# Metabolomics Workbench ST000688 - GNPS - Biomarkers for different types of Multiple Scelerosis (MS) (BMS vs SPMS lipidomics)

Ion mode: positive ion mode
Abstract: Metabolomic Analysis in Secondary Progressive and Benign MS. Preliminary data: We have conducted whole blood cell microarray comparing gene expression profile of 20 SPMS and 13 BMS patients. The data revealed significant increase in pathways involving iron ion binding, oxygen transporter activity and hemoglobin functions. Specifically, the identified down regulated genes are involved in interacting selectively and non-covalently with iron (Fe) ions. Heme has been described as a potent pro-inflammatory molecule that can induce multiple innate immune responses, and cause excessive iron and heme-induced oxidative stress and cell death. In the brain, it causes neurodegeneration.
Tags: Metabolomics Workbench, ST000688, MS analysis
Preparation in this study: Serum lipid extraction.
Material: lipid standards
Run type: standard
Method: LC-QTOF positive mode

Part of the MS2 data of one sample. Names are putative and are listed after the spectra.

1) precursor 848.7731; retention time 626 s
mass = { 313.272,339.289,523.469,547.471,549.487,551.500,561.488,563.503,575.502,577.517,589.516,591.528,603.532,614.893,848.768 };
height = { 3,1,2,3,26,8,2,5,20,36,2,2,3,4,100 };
annotation = ["C19H37O3+","C21H39O3+","C33H63O4+","C35H63O4+","C35H65O4+","C35H67O4+","C36H65O4+","C36H67O4+","C37H67O4+","C37H69O4+","C38H69O4+","","C39H71O4+","","C53H102NO6+ precursor"]
2) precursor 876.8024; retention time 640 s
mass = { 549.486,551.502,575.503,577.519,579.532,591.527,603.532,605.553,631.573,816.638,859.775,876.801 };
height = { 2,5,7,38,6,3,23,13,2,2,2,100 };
annotation = ["C35H65O4+","C35H67O4+","C37H67O4+","C37H69O4+","C37H71O4+","","C39H71O4+","C39H73O4+","","","C55H103O6+ (loss of NH3)","C55H106NO6+ precursor"]
3) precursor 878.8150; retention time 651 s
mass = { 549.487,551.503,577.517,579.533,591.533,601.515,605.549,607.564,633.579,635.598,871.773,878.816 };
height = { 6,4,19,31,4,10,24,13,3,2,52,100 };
annotation = ["C35H65O4+","C35H67O4+","C37H69O4+","C37H71O4+","C38H71O4+","","C39H73O4+","C39H75O4+","C41H77O4+","C41H79O4+","","C55H108NO6+ precursor"]
4) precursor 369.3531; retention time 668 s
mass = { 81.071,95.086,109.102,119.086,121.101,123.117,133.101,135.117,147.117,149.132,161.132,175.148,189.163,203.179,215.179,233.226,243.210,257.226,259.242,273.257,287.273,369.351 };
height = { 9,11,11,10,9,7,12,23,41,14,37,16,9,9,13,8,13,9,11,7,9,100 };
annotation = ["","C7H11+","C8H13+","C9H11+","C9H13+","C9H15+","C10H13+","C10H15+","C11H15+","C11H17+","C12H17+","C13H19+","C14H21+","C15H23+","C16H23+","C17H29+","C18H27+","C19H29+","C19H31+","C20H33+ (loss of C7H12)","C21H35+ (loss of C6H10)","C27H45+ precursor"]

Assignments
1 (848.7731): Level 3: TG 50:2 | C53H98O6 | [M+NH4]+.
2 (876.8024): Level 3: TG 52:2 | C55H102O6 | [M+NH4]+. Sum composition; the individual chains are not resolved.
3 (878.8150): [M+NH4]+ of TG 52:1, C55H104O6 (rule-based lipid annotation). Sum composition; the individual chains are not resolved.
4 (369.3531): Ion formula C27H45+; adduct and structure open. Class: Steroids and steroid derivatives.
